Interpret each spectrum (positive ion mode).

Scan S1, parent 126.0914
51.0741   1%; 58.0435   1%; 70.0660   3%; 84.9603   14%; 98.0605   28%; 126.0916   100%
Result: Composition C7H12NO+; not identified further. Possibly formed in the source. Observed at 0.6 min.
Fragment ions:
- 126.0916 C7H12NO+ (precursor)
- 98.0605 C5H8NO+ (loss of C2H4)
- 70.0660 C4H8N+ (loss of C3H4O)

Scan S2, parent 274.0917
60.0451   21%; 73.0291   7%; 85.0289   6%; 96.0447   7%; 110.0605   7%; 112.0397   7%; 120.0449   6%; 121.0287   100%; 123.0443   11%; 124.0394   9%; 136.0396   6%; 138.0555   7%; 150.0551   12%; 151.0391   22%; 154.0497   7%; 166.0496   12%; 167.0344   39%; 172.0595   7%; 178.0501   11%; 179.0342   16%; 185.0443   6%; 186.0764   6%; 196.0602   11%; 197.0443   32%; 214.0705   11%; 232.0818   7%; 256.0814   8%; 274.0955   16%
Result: Ion C11H16NO7+, likely [M+H-2H2O]+ of C11H19NO9; structure open. Class: Organooxygen compounds. Observed at 0.3 min.
Fragment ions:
- 274.0955 C11H16NO7+ (precursor)
- 256.0814 C11H14NO6+ (loss of H2O)
- 232.0818 C9H14NO6+ (loss of C2H2O)
- 214.0705 C9H12NO5+ (loss of C2H4O2)
- 197.0443 C9H9O5+ (loss of C2H7NO2)
- 196.0602 C9H10NO4+ (loss of C2H6O3)
- 186.0764 C8H12NO4+ (loss of C3H4O3)
- 185.0443 C8H9O5+ (loss of C3H7NO2)
- 179.0342 C9H7O4+ (loss of C2H9NO3)
- 178.0501 C9H8NO3+ (loss of C2H8O4)
- 167.0344 C8H7O4+
- 166.0496 C8H8NO3+
- 154.0497 C7H8NO3+
- 151.0391 C8H7O3+
- 150.0551 C8H8NO2+
- 138.0555 C7H8NO2+
- 136.0396 C7H6NO2+
- 124.0394 C6H6NO2+
- 123.0443 C7H7O2+
- 121.0287 C7H5O2+
- 120.0449 C7H6NO+
- 112.0397 C5H6NO2+
- 110.0605 C6H8NO+
- 96.0447 C5H6NO+
- 85.0289 C4H5O2+
- 73.0291 C3H5O2+
- 60.0451 C2H6NO+
Structure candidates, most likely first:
- N-acetylneuraminate, CC(=O)NC1C(O)CC(O)(C(=O)O)OC1C(O)C(O)CO as [M+H-2H2O]+ 30%
- 5-N-Acetyl-2-deoxy-2,3-didehydro-neuraminic acid, CC(=O)NC1C(O)C=C(C(=O)O)OC1C(O)C(O)CO as [M+H-H2O]+ 21%
- N-acetyl-2,7-anhydro-alpha-neuraminic acid, CC(=O)NC1C(O)CC2(C(=O)O)OC(C(O)CO)C1O2 as [M+H-H2O]+ 4%
- CC(=O)NC1C2CC(O)(OC1C(O)C(O)CO)C(=O)O2 as [M+H-H2O]+ 4%
- none of these 41%

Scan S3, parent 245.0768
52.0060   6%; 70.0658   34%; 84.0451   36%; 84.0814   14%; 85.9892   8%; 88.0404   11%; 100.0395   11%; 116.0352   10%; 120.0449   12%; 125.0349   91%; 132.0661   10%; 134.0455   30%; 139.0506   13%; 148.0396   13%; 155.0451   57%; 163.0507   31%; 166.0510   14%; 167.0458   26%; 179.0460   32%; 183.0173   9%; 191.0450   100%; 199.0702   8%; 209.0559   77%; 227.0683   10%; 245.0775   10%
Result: Tentative: Pseudouridine (C9H12N2O6, [M+H]+), OCC1OC(c2cnc(O)nc2O)C(O)C1O, or a close isomer. Compound class: Nucleoside and nucleotide analogues. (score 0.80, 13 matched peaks). Observed at 0.3 min.
Fragment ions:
- 245.0775 C9H13N2O6+ (precursor)
- 209.0559 C9H9N2O4+ (loss of 2 H2O)
- 191.0450 C9H7N2O3+ (loss of 3 H2O)
- 179.0460 C8H7N2O3+ (loss of CH6O3)
- 167.0458 C7H7N2O3+ (loss of C2H6O3)
- 166.0510 C8H8NO3+ (loss of CH5NO3)
- 163.0507 C8H7N2O2+ (loss of CH6O4)
- 155.0451 C6H7N2O3+ (loss of C3H6O3)
- 148.0396 C8H6NO2+ (loss of CH7NO4)
- 139.0506 C6H7N2O2+
- 125.0349 C5H5N2O2+
- 120.0449 C7H6NO+
- 100.0395 C4H6NO2+
- 84.0451 C4H6NO+

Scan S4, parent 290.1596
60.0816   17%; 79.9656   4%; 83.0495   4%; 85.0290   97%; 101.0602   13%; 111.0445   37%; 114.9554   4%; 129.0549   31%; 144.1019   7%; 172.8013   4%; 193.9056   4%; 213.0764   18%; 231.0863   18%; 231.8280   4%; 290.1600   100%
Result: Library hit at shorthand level: CAR 6:1;O2 | C13H23NO6 | [M+H]+. Class: acylcarnitine. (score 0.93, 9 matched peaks). Observed at 0.5 min.
Fragment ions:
- 290.1600 C13H24NO6+ (precursor)
- 231.0863 C10H15O6+ (loss of C3H9N)
- 213.0764 C10H13O5+ (loss of C3H11NO)
- 144.1019 C7H14NO2+
- 129.0549 C6H9O3+
- 111.0445 C6H7O2+
- 101.0602 C5H9O2+
- 85.0290 C4H5O2+
- 83.0495 C5H7O+
- 60.0816 C3H10N+

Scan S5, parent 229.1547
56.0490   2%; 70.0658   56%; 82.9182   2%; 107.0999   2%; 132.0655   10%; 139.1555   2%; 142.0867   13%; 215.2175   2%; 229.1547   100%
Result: Composition C11H21N2O3+; not identified further. Observed at 0.3 min.
Fragment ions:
- 229.1547 C11H21N2O3+ (precursor)
- 142.0867 C7H12NO2+ (loss of C4H9NO)
- 132.0655 C5H10NO3+ (loss of C6H11N)
- 70.0658 C4H8N+
Structure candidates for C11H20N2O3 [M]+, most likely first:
- Tmap, CC(C(=O)N1CCCC1C(=O)[O-])[N+](C)(C)C 30%
- none of these 70%

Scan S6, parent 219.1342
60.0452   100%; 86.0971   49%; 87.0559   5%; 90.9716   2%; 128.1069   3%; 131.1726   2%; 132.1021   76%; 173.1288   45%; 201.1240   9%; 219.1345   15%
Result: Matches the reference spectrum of Serylleucine. Formula C9H18N2O4, ion [M+H]+, structure CC(C)CC(NC(=O)C(N)CO)C(=O)O. No standard was run, so an isomer is possible. Class: Organic acids and derivatives / Carboxylic acids and derivatives. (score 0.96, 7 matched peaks). Observed at 0.5 min.
Fragment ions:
- 219.1345 C9H19N2O4+ (precursor)
- 201.1240 C9H17N2O3+ (loss of H2O)
- 173.1288 C8H17N2O2+ (loss of CH2O2)
- 132.1021 C6H14NO2+ (loss of C3H5NO2)
- 128.1069 C7H14NO+ (loss of C2H5NO3)
- 87.0559 C3H7N2O+
- 86.0971 C5H12N+
- 60.0452 C2H6NO+

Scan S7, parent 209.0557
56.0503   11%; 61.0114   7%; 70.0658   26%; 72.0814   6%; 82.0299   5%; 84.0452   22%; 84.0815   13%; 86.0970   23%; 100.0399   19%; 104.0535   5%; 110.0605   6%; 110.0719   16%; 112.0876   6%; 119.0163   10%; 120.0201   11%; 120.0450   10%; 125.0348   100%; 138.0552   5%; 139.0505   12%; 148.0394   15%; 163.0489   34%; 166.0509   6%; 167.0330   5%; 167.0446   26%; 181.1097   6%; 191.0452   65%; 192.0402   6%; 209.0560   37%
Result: Composition C9H9N2O4+; not identified further. Observed at 0.3 min.
Fragment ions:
- 209.0560 C9H9N2O4+ (precursor)
- 191.0452 C9H7N2O3+ (loss of H2O)
- 167.0446 C7H7N2O3+ (loss of C2H2O)
- 166.0509 C8H8NO3+ (loss of HNCO)
- 148.0394 C8H6NO2+ (loss of CH3NO2)
- 139.0505 C6H7N2O2+ (loss of C3H2O2)
- 138.0552 C7H8NO2+ (loss of C2HNO2)
- 125.0348 C5H5N2O2+ (loss of C4H4O2)
- 120.0450 C7H6NO+ (loss of C2H3NO3)
- 120.0201 C7H4O2+•
- 110.0605 C6H8NO+ (loss of C3HNO3)
- 100.0399 C4H6NO2+
- 84.0452 C4H6NO+
- 82.0299 C4H4NO+
- 56.0503 C3H6N+

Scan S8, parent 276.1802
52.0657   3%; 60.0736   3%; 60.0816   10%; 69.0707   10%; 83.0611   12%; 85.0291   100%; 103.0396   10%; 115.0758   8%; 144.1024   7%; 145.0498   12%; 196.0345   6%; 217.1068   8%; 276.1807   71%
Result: CAR 6:0;O, C13H25NO5, [M+H]+; acylcarnitine by its class-specific fragments. Observed at 0.7 min.
Fragment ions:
- 276.1807 C13H26NO5+ (precursor)
- 217.1068 C10H17O5+ (loss of C3H9N)
- 145.0498 C6H9O4+
- 144.1024 C7H14NO2+
- 115.0758 C6H11O2+
- 103.0396 C4H7O3+
- 85.0291 C4H5O2+
- 69.0707 C5H9+
- 60.0816 C3H10N+

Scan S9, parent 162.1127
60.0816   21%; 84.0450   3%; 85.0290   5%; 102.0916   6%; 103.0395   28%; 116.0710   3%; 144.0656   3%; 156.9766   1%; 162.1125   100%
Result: Composition C7H16NO3+; not identified further. Observed at 0.3 min.
Fragment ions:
- 162.1125 C7H16NO3+ (precursor)
- 116.0710 C5H10NO2+ (loss of C2H6O)
- 103.0395 C4H7O3+ (loss of C3H9N)
- 102.0916 C5H12NO+ (loss of C2H4O2)
- 85.0290 C4H5O2+ (loss of C3H11NO)
- 84.0450 C4H6NO+ (loss of C3H10O2)
- 60.0816 C3H10N+

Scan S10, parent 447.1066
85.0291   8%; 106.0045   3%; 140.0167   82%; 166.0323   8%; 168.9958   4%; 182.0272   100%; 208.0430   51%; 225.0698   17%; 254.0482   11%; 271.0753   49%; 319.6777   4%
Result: Ion C17H23N2O10S+, likely [M+H]+ of C17H22N2O10S; structure open. Class: Carboxylic acids and derivatives. Observed at 0.4 min.
Fragment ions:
- 271.0753 C11H15N2O4S+
- 254.0482 C11H12NO4S+
- 225.0698 C10H13N2O2S+
- 208.0430 C10H10NO2S+
- 182.0272 C8H8NO2S+
- 168.9958 C7H5O3S+
- 166.0323 C8H8NOS+
- 140.0167 C6H6NOS+
- 85.0291 C4H5O2+
Structure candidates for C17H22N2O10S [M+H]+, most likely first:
- CC(=O)Nc1ccc(OC2OC(C(=O)O)C(O)C(O)C2O)c(SCC(N)C(=O)O)c1 (in silico) 9%
- CC(=O)Nc1ccc(O)c(SCC(N)C(=O)OC2OC(C(=O)O)C(O)C(O)C2O)c1 (in silico) 3%
- none of these 88%

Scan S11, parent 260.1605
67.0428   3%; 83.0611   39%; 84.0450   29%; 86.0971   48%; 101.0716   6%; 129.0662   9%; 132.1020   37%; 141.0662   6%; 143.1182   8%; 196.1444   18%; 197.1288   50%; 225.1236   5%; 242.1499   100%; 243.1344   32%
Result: Ion C11H22N3O4+, likely [M+H]+ of C11H21N3O4; structure open. Class: Carboxylic acids and derivatives. Observed at 0.5 min.
Fragment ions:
- 243.1344 C11H19N2O4+ (loss of NH3)
- 242.1499 C11H20N3O3+ (loss of H2O)
- 225.1236 C11H17N2O3+ (loss of H2O + NH3)
- 197.1288 C10H17N2O2+ (loss of CH5NO2)
- 196.1444 C10H18N3O+ (loss of CH2O2 + H2O)
- 143.1182 C7H15N2O+
- 141.0662 C6H9N2O2+
- 132.1020 C6H14NO2+
- 129.0662 C5H9N2O2+
- 101.0716 C4H9N2O+
- 86.0971 C5H12N+
- 84.0450 C4H6NO+
- 83.0611 C4H7N2+
Structure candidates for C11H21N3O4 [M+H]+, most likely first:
- Gln-Ile, CCC(C)C(NC(=O)C(N)CCC(N)=O)C(=O)O 10%
- Gln-Leu, CC(C)CC(NC(=O)C(N)CCC(N)=O)C(=O)O 6%
- none of these 84%

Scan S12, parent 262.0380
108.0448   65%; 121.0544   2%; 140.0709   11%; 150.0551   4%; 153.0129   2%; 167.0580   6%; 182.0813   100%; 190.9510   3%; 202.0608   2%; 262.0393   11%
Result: Ion C9H12NO6S+, likely [M+H]+ of C9H11NO6S; structure open. Class: Organic sulfuric acids and derivatives. Observed at 0.6 min.
Fragment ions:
- 262.0393 C9H12NO6S+ (precursor)
- 182.0813 C9H12NO3+ (loss of SO3)
- 140.0709 C7H10NO2+
- 108.0448 C6H6NO+
Structure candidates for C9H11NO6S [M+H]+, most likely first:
- (4-acetamido-2-methoxyphenyl) hydrogen sulfate, COc1cc(NC(C)=O)ccc1OS(=O)(=O)O 44%
- COc1ccc(NC(C)=O)cc1OS(=O)(=O)O (in silico) 8%
- none of these 48%

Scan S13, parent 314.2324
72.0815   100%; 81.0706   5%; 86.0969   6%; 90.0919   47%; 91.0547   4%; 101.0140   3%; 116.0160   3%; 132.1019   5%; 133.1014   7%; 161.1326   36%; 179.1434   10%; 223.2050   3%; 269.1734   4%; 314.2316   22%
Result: Composition C17H32NO4+; not identified further. Observed at 0.9 min.
Fragment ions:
- 314.2316 C17H32NO4+ (precursor)
- 179.1434 C12H19O+
- 161.1326 C12H17+
- 133.1014 C10H13+
- 132.1019 C6H14NO2+
- 91.0547 C7H7+
- 90.0919 C4H12NO+
- 86.0969 C5H12N+
- 81.0706 C6H9+
- 72.0815 C4H10N+

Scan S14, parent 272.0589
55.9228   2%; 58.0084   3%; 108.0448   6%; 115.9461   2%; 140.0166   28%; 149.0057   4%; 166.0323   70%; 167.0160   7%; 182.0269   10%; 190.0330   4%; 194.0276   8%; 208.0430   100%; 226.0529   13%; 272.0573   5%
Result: Ion C11H14NO5S+, likely [M+H]+ of C11H13NO5S; structure open. Observed at 1.1 min.
Fragment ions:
- 272.0573 C11H14NO5S+ (precursor)
- 226.0529 C10H12NO3S+ (loss of CH2O2)
- 208.0430 C10H10NO2S+ (loss of CH2O2 + H2O)
- 194.0276 C9H8NO2S+ (loss of C2H6O3)
- 182.0269 C8H8NO2S+ (loss of C3H6O3)
- 167.0160 C8H7O2S+
- 166.0323 C8H8NOS+
- 140.0166 C6H6NOS+
- 108.0448 C6H6NO+
Structure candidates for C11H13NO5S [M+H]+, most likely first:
- CC(=O)Nc1ccc(O)c(SCC(O)C(=O)O)c1 (in silico) 22%
- none of these 78%

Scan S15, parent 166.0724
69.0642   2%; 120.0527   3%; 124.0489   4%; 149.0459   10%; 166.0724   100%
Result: Ion C6H8N5O+, likely [M+H]+ of C6H7N5O; structure open. Observed at 0.3 min.
Fragment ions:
- 166.0724 C6H8N5O+ (precursor)
- 149.0459 C6H5N4O+ (loss of NH3)
Structure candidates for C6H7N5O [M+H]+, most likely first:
- 7-MeG, Cn1cnc2nc(N)nc(O)c21 32%
- 9-Methylguanine, Cn1cnc2c(O)nc(N)nc21 20%
- 2-Pyrazinoylguanidine, NC(N)=NC(=O)c1cnccn1 7%
- none of these 41%

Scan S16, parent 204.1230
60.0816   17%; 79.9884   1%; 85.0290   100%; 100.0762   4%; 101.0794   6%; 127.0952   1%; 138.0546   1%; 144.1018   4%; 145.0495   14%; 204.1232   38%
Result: Composition C9H18NO4+; not identified further. Class: Carboxylic acids and derivatives. Observed at 0.3 min.
Fragment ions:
- 204.1232 C9H18NO4+ (precursor)
- 145.0495 C6H9O4+ (loss of C3H9N)
- 100.0762 C5H10NO+
- 85.0290 C4H5O2+
- 60.0816 C3H10N+

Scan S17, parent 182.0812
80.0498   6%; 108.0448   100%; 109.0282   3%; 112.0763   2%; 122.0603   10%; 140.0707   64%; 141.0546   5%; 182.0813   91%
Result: Composition C9H12NO3+; not identified further. Possibly formed in the source. Observed at 0.7 min.
Fragment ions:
- 182.0813 C9H12NO3+ (precursor)
- 141.0546 C7H9O3+ (loss of C2H3N)
- 140.0707 C7H10NO2+ (loss of C2H2O)
- 122.0603 C7H8NO+ (loss of C2H4O2)
- 108.0448 C6H6NO+ (loss of C3H6O2)
- 80.0498 C5H6N+

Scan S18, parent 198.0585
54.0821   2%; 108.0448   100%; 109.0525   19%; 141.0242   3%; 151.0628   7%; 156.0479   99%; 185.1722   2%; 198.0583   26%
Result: Composition C9H12NO2S+; not identified further. Class: Phenols. Observed at 0.9 min.
Fragment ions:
- 198.0583 C9H12NO2S+ (precursor)
- 156.0479 C7H10NOS+ (loss of C2H2O)
- 109.0525 C6H7NO+•
- 108.0448 C6H6NO+ (loss of C3H6OS)

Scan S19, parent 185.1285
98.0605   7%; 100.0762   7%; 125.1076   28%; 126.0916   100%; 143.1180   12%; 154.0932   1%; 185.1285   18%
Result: Composition C9H17N2O2+; not identified further. Class: Pyrrolidines. Observed at 0.6 min.
Fragment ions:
- 185.1285 C9H17N2O2+ (precursor)
- 143.1180 C7H15N2O+ (loss of C2H2O)
- 126.0916 C7H12NO+ (loss of C2H5NO)
- 125.1076 C7H13N2+ (loss of C2H4O2)
- 100.0762 C5H10NO+ (loss of C4H7NO)
- 98.0605 C5H8NO+ (loss of C4H9NO)

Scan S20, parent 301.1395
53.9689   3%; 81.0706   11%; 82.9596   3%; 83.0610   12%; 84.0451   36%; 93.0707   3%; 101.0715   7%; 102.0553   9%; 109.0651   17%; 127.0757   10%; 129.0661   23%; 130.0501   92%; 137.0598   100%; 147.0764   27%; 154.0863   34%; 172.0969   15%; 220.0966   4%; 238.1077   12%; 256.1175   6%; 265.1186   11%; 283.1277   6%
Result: Ion C13H21N2O6+, likely [M+H]+ of C13H20N2O6; structure open. Class: Carboxylic acids and derivatives. Observed at 1.2 min.
Fragment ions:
- 265.1186 C13H17N2O4+ (loss of 2 H2O)
- 256.1175 C12H18NO5+ (loss of CH3NO)
- 238.1077 C12H16NO4+ (loss of CH5NO2)
- 172.0969 C8H14NO3+
- 154.0863 C8H12NO2+
- 147.0764 C5H11N2O3+
- 137.0598 C8H9O2+
- 130.0501 C5H8NO3+
- 129.0661 C5H9N2O2+
- 127.0757 C7H11O2+
- 109.0651 C7H9O+
- 102.0553 C4H8NO2+
- 101.0715 C4H9N2O+
- 84.0451 C4H6NO+
- 83.0610 C4H7N2+
- 81.0706 C6H9+

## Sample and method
Organism: Homo sapiens
Mass spectrometer: Q Exactive
Preparation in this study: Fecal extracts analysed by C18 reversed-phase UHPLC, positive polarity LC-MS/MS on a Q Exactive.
Time: day 03
Material: feces
Method: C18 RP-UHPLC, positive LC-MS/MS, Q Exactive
Study: SEED - Hyperbaric Follow-Up Nov 2020
